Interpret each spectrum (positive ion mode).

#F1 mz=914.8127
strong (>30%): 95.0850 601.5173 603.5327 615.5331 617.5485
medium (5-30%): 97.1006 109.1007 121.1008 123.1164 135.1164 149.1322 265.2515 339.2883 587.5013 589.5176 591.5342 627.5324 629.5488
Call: triacylglycerol; TG 55:4; C58H104O6; [M+NH4]+. Sum composition; the individual chains are not resolved. tR 1695 s.
Peaks:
95.0850 = C7H11+
97.1006 = C7H13+
109.1007 = C8H13+
121.1008 = C9H13+
123.1164 = C9H15+
135.1164 = C10H15+
149.1322 = C11H17+
265.2515 = C18H33O+
339.2883 = C21H39O3+
587.5013 = C38H67O4+
589.5176 = C38H69O4+
591.5342 = C38H71O4+
601.5173 = C39H69O4+
603.5327 = C39H71O4+
615.5331 = C40H71O4+
617.5485 = C40H73O4+
627.5324 = C41H71O4+
629.5488 = C41H73O4+

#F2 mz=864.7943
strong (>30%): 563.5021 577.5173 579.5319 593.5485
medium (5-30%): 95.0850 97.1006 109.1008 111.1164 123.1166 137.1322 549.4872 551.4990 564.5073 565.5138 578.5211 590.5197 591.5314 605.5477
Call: triacylglycerol; TG 51:1; C54H102O6; [M+NH4]+. tR 1698 s.
Peaks:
95.0850 = C7H11+
97.1006 = C7H13+
109.1008 = C8H13+
111.1164 = C8H15+
123.1166 = C9H15+
137.1322 = C10H17+
549.4872 = C35H65O4+
563.5021 = C36H67O4+
577.5173 = C37H69O4+
579.5319 = C37H71O4+
591.5314 = C38H71O4+
593.5485 = C38H73O4+
605.5477 = C39H73O4+

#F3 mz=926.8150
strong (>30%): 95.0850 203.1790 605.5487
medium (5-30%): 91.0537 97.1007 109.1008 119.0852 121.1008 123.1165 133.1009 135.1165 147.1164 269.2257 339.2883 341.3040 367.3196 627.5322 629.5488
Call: [M+NH4]+ of TG 56:5, C59H104O6 (rule-based lipid annotation). Sum composition; the individual chains are not resolved. tR 1700 s.
Peaks:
91.0537 = C7H7+
95.0850 = C7H11+
97.1007 = C7H13+
109.1008 = C8H13+
119.0852 = C9H11+
121.1008 = C9H13+
123.1165 = C9H15+
133.1009 = C10H13+
135.1165 = C10H15+
147.1164 = C11H15+
203.1790 = C15H23+
269.2257 = C20H29+
339.2883 = C21H39O3+
341.3040 = C21H41O3+
367.3196 = C23H43O3+
605.5487 = C39H73O4+
627.5322 = C41H71O4+
629.5488 = C41H73O4+

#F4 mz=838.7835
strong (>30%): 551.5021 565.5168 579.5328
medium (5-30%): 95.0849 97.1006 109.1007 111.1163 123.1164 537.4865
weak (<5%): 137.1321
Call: Lipid: TG 49:0 (C52H100O6, [M+NH4]+). tR 1701 s.
Peaks:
95.0849 = C7H11+
97.1006 = C7H13+
109.1007 = C8H13+
111.1163 = C8H15+
123.1164 = C9H15+
137.1321 = C10H17+
537.4865 = C34H65O4+
551.5021 = C35H67O4+
565.5168 = C36H69O4+
579.5328 = C37H71O4+

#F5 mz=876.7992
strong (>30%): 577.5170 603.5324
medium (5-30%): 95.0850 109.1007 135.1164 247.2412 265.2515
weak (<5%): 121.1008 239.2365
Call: triacylglycerol; TG 52:2; C55H102O6; [M+NH4]+. tR 1704 s.
Peaks:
95.0850 = C7H11+
109.1007 = C8H13+
121.1008 = C9H13+
135.1164 = C10H15+
239.2365 = C16H31O+
247.2412 = C18H31+
265.2515 = C18H33O+
577.5170 = C37H69O4+
603.5324 = C39H71O4+

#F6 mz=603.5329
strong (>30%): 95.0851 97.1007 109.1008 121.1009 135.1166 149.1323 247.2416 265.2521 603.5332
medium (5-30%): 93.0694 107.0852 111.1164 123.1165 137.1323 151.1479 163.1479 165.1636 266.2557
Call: The ion is C39H71O4+. Likely class: Glycerolipids. tR 1704 s.
Peaks:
93.0694 = C7H9+
95.0851 = C7H11+
97.1007 = C7H13+
107.0852 = C8H11+
109.1008 = C8H13+
111.1164 = C8H15+
121.1009 = C9H13+
123.1165 = C9H15+
135.1166 = C10H15+
137.1323 = C10H17+
149.1323 = C11H17+
151.1479 = C11H19+
163.1479 = C12H19+
165.1636 = C12H21+
247.2416 = C18H31+
265.2521 = C18H33O+
603.5332 = C39H71O4+ (precursor)

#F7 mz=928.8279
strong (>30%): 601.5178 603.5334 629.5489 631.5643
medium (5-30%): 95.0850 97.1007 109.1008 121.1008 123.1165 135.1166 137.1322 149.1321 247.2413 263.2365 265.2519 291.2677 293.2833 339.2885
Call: [M+NH4]+ of TG 56:4, C59H106O6 (rule-based lipid annotation). Sum composition; the individual chains are not resolved. tR 1705 s.
Peaks:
95.0850 = C7H11+
97.1007 = C7H13+
109.1008 = C8H13+
121.1008 = C9H13+
123.1165 = C9H15+
135.1166 = C10H15+
137.1322 = C10H17+
149.1321 = C11H17+
247.2413 = C18H31+
263.2365 = C18H31O+
265.2519 = C18H33O+
291.2677 = C20H35O+
293.2833 = C20H37O+
339.2885 = C21H39O3+
601.5178 = C39H69O4+
603.5334 = C39H71O4+
629.5489 = C41H73O4+
631.5643 = C41H75O4+

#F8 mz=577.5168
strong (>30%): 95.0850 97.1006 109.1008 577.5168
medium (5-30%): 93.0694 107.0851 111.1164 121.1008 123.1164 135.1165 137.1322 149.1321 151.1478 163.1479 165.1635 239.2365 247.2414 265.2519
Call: The ion is C37H69O4+. Likely class: Glycerolipids. tR 1706 s.
Peaks:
93.0694 = C7H9+
95.0850 = C7H11+
97.1006 = C7H13+
107.0851 = C8H11+
109.1008 = C8H13+
111.1164 = C8H15+
121.1008 = C9H13+
123.1164 = C9H15+
135.1165 = C10H15+
137.1322 = C10H17+
149.1321 = C11H17+
151.1478 = C11H19+
163.1479 = C12H19+
165.1635 = C12H21+
239.2365 = C16H31O+
247.2414 = C18H31+
265.2519 = C18H33O+
577.5168 = C37H69O4+ (precursor)

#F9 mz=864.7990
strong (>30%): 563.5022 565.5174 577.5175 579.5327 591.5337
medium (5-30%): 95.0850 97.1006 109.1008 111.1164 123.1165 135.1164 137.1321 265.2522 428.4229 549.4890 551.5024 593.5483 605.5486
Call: [M+NH4]+ of TG 51:1, C54H102O6 (rule-based lipid annotation). Sum composition; the individual chains are not resolved. tR 1711 s.
Peaks:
95.0850 = C7H11+
97.1006 = C7H13+
109.1008 = C8H13+
111.1164 = C8H15+
123.1165 = C9H15+
135.1164 = C10H15+
137.1321 = C10H17+
265.2522 = C18H33O+
428.4229 = C30H54N+
551.5024 = C35H67O4+
563.5022 = C36H67O4+
565.5174 = C36H69O4+
577.5175 = C37H69O4+
579.5327 = C37H71O4+
591.5337 = C38H71O4+
593.5483 = C38H73O4+
605.5486 = C39H73O4+

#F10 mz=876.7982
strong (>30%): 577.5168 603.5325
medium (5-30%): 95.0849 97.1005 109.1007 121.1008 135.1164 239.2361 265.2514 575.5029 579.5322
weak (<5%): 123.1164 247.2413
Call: triacylglycerol; TG 52:2; C55H102O6; [M+NH4]+. Only the total of carbons and double bonds is known. tR 1714 s.
Peaks:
95.0849 = C7H11+
97.1005 = C7H13+
109.1007 = C8H13+
121.1008 = C9H13+
123.1164 = C9H15+
135.1164 = C10H15+
239.2361 = C16H31O+
247.2413 = C18H31+
265.2514 = C18H33O+
575.5029 = C37H67O4+
577.5168 = C37H69O4+
579.5322 = C37H71O4+
603.5325 = C39H71O4+

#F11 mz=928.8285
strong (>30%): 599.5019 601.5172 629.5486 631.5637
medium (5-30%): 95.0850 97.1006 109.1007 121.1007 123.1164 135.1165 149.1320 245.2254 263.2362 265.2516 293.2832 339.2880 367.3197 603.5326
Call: Lipid: TG 56:4 (C59H106O6, [M+NH4]+). Only the total of carbons and double bonds is known. tR 1714 s.
Peaks:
95.0850 = C7H11+
97.1006 = C7H13+
109.1007 = C8H13+
121.1007 = C9H13+
123.1164 = C9H15+
135.1165 = C10H15+
149.1320 = C11H17+
245.2254 = C18H29+
263.2362 = C18H31O+
265.2516 = C18H33O+
293.2832 = C20H37O+
339.2880 = C21H39O3+
367.3197 = C23H43O3+
599.5019 = C39H67O4+
601.5172 = C39H69O4+
603.5326 = C39H71O4+
629.5486 = C41H73O4+
631.5637 = C41H75O4+

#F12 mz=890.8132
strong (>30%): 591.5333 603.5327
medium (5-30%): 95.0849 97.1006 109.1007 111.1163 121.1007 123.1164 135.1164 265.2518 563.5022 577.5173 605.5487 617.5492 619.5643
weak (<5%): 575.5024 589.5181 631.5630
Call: Level 3: TG 53:2 | C56H104O6 | [M+NH4]+. Only the total of carbons and double bonds is known. tR 1714 s.
Peaks:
95.0849 = C7H11+
97.1006 = C7H13+
109.1007 = C8H13+
111.1163 = C8H15+
121.1007 = C9H13+
123.1164 = C9H15+
135.1164 = C10H15+
265.2518 = C18H33O+
563.5022 = C36H67O4+
575.5024 = C37H67O4+
577.5173 = C37H69O4+
589.5181 = C38H69O4+
591.5333 = C38H71O4+
603.5327 = C39H71O4+
605.5487 = C39H73O4+
617.5492 = C40H73O4+
619.5643 = C40H75O4+
631.5630 = C41H75O4+

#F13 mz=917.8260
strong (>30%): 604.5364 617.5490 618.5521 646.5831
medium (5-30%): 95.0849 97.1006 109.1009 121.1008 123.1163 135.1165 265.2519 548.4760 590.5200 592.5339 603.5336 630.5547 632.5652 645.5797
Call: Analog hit: TG 55:3 | [M+NH4]+ | delta +0.9952 | +N -CH. Likely C57H105NO6, observed as [M+NH4]+. The link is tentative. tR 1715 s.
Peaks:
95.0849 = C7H11+
97.1006 = C7H13+
109.1009 = C8H13+
121.1008 = C9H13+
123.1163 = C9H15+
135.1165 = C10H15+
265.2519 = C18H33O+
603.5336 = C39H71O4+
617.5490 = C40H73O4+
645.5797 = C42H77O4+

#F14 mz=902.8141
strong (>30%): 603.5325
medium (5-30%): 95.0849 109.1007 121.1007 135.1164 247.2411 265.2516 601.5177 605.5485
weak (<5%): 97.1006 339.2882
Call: [M+NH4]+ of TG 54:3, C57H104O6 (rule-based lipid annotation). Only the total of carbons and double bonds is known. tR 1715 s.
Peaks:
95.0849 = C7H11+
97.1006 = C7H13+
109.1007 = C8H13+
121.1007 = C9H13+
135.1164 = C10H15+
247.2411 = C18H31+
265.2516 = C18H33O+
339.2882 = C21H39O3+
601.5177 = C39H69O4+
603.5325 = C39H71O4+
605.5485 = C39H73O4+

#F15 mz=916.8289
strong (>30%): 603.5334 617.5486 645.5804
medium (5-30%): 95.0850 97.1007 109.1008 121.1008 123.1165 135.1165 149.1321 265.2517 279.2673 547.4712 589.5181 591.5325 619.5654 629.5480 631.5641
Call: [M+NH4]+ of TG 55:3, C58H106O6 (rule-based lipid annotation). Only the total of carbons and double bonds is known. tR 1716 s.
Peaks:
95.0850 = C7H11+
97.1007 = C7H13+
109.1008 = C8H13+
121.1008 = C9H13+
123.1165 = C9H15+
135.1165 = C10H15+
149.1321 = C11H17+
265.2517 = C18H33O+
279.2673 = C19H35O+
547.4712 = C35H63O4+
589.5181 = C38H69O4+
591.5325 = C38H71O4+
603.5334 = C39H71O4+
617.5486 = C40H73O4+
619.5654 = C40H75O4+
629.5480 = C41H73O4+
631.5641 = C41H75O4+
645.5804 = C42H77O4+

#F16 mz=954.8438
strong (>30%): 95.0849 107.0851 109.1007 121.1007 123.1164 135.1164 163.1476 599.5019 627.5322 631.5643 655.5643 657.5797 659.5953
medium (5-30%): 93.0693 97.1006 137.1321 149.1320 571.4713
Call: The ion is C61H112NO6+. Likely class: Glycerolipids. tR 1717 s.
Peaks:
93.0693 = C7H9+
95.0849 = C7H11+
97.1006 = C7H13+
107.0851 = C8H11+
109.1007 = C8H13+
121.1007 = C9H13+
123.1164 = C9H15+
135.1164 = C10H15+
137.1321 = C10H17+
149.1320 = C11H17+
163.1476 = C12H19+
571.4713 = C37H63O4+
599.5019 = C39H67O4+
627.5322 = C41H71O4+
631.5643 = C41H75O4+
655.5643 = C43H75O4+
657.5797 = C43H77O4+
659.5953 = C43H79O4+

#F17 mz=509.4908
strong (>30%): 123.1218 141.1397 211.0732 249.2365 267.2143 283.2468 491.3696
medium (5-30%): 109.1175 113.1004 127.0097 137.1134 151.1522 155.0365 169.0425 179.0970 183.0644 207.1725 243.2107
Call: Unknown. tR 1718 s.

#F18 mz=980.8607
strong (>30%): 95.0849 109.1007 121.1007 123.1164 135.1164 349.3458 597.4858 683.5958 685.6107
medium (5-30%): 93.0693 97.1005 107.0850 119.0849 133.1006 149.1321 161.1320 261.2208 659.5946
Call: [M+NH4]+ of TG 60:6, C63H110O6 (rule-based lipid annotation). tR 1719 s.
Peaks:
93.0693 = C7H9+
95.0849 = C7H11+
97.1005 = C7H13+
107.0850 = C8H11+
109.1007 = C8H13+
119.0849 = C9H11+
121.1007 = C9H13+
123.1164 = C9H15+
133.1006 = C10H13+
135.1164 = C10H15+
149.1321 = C11H17+
161.1320 = C12H17+
261.2208 = C18H29O+
349.3458 = C24H45O+
597.4858 = C39H65O4+
659.5946 = C43H79O4+
683.5958 = C45H79O4+
685.6107 = C45H81O4+

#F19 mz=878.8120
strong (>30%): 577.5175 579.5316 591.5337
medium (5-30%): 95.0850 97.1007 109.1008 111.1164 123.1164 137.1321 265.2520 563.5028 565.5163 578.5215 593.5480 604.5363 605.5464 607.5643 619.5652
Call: triacylglycerol; TG 52:1; C55H104O6; [M+NH4]+. Sum composition; the individual chains are not resolved. tR 1721 s.
Peaks:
95.0850 = C7H11+
97.1007 = C7H13+
109.1008 = C8H13+
111.1164 = C8H15+
123.1164 = C9H15+
137.1321 = C10H17+
265.2520 = C18H33O+
563.5028 = C36H67O4+
565.5163 = C36H69O4+
577.5175 = C37H69O4+
579.5316 = C37H71O4+
591.5337 = C38H71O4+
593.5480 = C38H73O4+
605.5464 = C39H73O4+
607.5643 = C39H75O4+
619.5652 = C40H75O4+

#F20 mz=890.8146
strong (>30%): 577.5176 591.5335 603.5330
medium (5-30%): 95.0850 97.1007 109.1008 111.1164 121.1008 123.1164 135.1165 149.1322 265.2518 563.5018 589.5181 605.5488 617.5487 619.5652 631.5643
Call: triacylglycerol; TG 53:2; C56H104O6; [M+NH4]+. tR 1723 s.
Peaks:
95.0850 = C7H11+
97.1007 = C7H13+
109.1008 = C8H13+
111.1164 = C8H15+
121.1008 = C9H13+
123.1164 = C9H15+
135.1165 = C10H15+
149.1322 = C11H17+
265.2518 = C18H33O+
563.5018 = C36H67O4+
577.5176 = C37H69O4+
589.5181 = C38H69O4+
591.5335 = C38H71O4+
603.5330 = C39H71O4+
605.5488 = C39H73O4+
617.5487 = C40H73O4+
619.5652 = C40H75O4+
631.5643 = C41H75O4+

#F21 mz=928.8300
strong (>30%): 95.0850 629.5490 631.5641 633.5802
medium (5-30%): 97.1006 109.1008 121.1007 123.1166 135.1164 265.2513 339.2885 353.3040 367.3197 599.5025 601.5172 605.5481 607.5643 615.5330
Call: triacylglycerol; TG 56:4; C59H106O6; [M+NH4]+. tR 1725 s.
Peaks:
95.0850 = C7H11+
97.1006 = C7H13+
109.1008 = C8H13+
121.1007 = C9H13+
123.1166 = C9H15+
135.1164 = C10H15+
265.2513 = C18H33O+
339.2885 = C21H39O3+
353.3040 = C22H41O3+
367.3197 = C23H43O3+
599.5025 = C39H67O4+
601.5172 = C39H69O4+
605.5481 = C39H73O4+
607.5643 = C39H75O4+
615.5330 = C40H71O4+
629.5490 = C41H73O4+
631.5641 = C41H75O4+
633.5802 = C41H77O4+

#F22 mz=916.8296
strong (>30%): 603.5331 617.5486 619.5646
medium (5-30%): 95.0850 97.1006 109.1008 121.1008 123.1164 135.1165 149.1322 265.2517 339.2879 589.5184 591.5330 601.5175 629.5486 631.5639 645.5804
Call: Level 3: TG 55:3 | C58H106O6 | [M+NH4]+. tR 1726 s.
Peaks:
95.0850 = C7H11+
97.1006 = C7H13+
109.1008 = C8H13+
121.1008 = C9H13+
123.1164 = C9H15+
135.1165 = C10H15+
149.1322 = C11H17+
265.2517 = C18H33O+
339.2879 = C21H39O3+
589.5184 = C38H69O4+
591.5330 = C38H71O4+
601.5175 = C39H69O4+
603.5331 = C39H71O4+
617.5486 = C40H73O4+
619.5646 = C40H75O4+
629.5486 = C41H73O4+
631.5639 = C41H75O4+
645.5804 = C42H77O4+

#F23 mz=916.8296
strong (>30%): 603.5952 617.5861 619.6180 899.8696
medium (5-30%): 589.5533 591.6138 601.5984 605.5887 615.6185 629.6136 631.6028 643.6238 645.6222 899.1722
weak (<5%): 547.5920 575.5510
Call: The ion is C58H110NO6+. Likely class: Glycerolipids. tR 1726 s.
Peaks:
589.5533 = C39H73O3+
617.5861 = C41H77O3+
631.6028 = C42H79O3+

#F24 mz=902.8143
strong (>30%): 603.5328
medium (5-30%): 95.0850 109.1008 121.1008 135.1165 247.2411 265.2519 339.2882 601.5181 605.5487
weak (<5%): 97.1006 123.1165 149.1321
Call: Lipid: TG 54:3 (C57H104O6, [M+NH4]+). Sum composition; the individual chains are not resolved. tR 1726 s.
Peaks:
95.0850 = C7H11+
97.1006 = C7H13+
109.1008 = C8H13+
121.1008 = C9H13+
123.1165 = C9H15+
135.1165 = C10H15+
149.1321 = C11H17+
247.2411 = C18H31+
265.2519 = C18H33O+
339.2882 = C21H39O3+
601.5181 = C39H69O4+
603.5328 = C39H71O4+
605.5487 = C39H73O4+

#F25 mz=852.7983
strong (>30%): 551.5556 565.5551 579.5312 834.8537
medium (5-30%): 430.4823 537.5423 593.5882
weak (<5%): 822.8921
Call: C53H106NO6+; most likely C53H102O6 as [M+NH4]+. No structure assigned. tR 1729 s.
Peaks:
565.5551 = C37H73O3+
579.5312 = C37H71O4+

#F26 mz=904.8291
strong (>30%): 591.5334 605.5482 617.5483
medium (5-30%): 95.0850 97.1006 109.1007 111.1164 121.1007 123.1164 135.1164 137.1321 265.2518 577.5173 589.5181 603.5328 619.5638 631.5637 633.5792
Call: [M+NH4]+ of TG 54:2, C57H106O6 (rule-based lipid annotation). tR 1732 s.
Peaks:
95.0850 = C7H11+
97.1006 = C7H13+
109.1007 = C8H13+
111.1164 = C8H15+
121.1007 = C9H13+
123.1164 = C9H15+
135.1164 = C10H15+
137.1321 = C10H17+
265.2518 = C18H33O+
577.5173 = C37H69O4+
589.5181 = C38H69O4+
591.5334 = C38H71O4+
603.5328 = C39H71O4+
605.5482 = C39H73O4+
617.5483 = C40H73O4+
619.5638 = C40H75O4+
631.5637 = C41H75O4+
633.5792 = C41H77O4+

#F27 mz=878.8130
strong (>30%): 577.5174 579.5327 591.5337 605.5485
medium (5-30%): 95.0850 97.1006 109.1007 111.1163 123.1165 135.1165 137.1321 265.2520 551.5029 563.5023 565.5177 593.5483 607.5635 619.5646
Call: Lipid: TG 52:1 (C55H104O6, [M+NH4]+). tR 1732 s.
Peaks:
95.0850 = C7H11+
97.1006 = C7H13+
109.1007 = C8H13+
111.1163 = C8H15+
123.1165 = C9H15+
135.1165 = C10H15+
137.1321 = C10H17+
265.2520 = C18H33O+
551.5029 = C35H67O4+
563.5023 = C36H67O4+
565.5177 = C36H69O4+
577.5174 = C37H69O4+
579.5327 = C37H71O4+
591.5337 = C38H71O4+
593.5483 = C38H73O4+
605.5485 = C39H73O4+
607.5635 = C39H75O4+
619.5646 = C40H75O4+

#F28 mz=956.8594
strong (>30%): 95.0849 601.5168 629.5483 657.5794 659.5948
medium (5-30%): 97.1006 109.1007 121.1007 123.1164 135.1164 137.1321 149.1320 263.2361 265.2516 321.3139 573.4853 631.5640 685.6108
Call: Level 3: TG 58:4 | C61H110O6 | [M+NH4]+. Only the total of carbons and double bonds is known. tR 1738 s.
Peaks:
95.0849 = C7H11+
97.1006 = C7H13+
109.1007 = C8H13+
121.1007 = C9H13+
123.1164 = C9H15+
135.1164 = C10H15+
137.1321 = C10H17+
149.1320 = C11H17+
263.2361 = C18H31O+
265.2516 = C18H33O+
321.3139 = C22H41O+
573.4853 = C37H65O4+
601.5168 = C39H69O4+
629.5483 = C41H73O4+
631.5640 = C41H75O4+
657.5794 = C43H77O4+
659.5948 = C43H79O4+
685.6108 = C45H81O4+

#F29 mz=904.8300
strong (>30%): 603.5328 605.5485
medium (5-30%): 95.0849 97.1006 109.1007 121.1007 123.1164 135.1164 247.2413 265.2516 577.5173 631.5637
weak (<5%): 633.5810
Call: [M+NH4]+ of TG 54:2, C57H106O6 (rule-based lipid annotation). tR 1742 s.
Peaks:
95.0849 = C7H11+
97.1006 = C7H13+
109.1007 = C8H13+
121.1007 = C9H13+
123.1164 = C9H15+
135.1164 = C10H15+
247.2413 = C18H31+
265.2516 = C18H33O+
577.5173 = C37H69O4+
603.5328 = C39H71O4+
605.5485 = C39H73O4+
631.5637 = C41H75O4+
633.5810 = C41H77O4+

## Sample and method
Source given for the study: soil microbial community
Instrument: LTQ Orbitrap Velos Pro
Material: arid grassland soil
Time: 0 min after wet-up
Treatment: dry soil, no rewetting
Method: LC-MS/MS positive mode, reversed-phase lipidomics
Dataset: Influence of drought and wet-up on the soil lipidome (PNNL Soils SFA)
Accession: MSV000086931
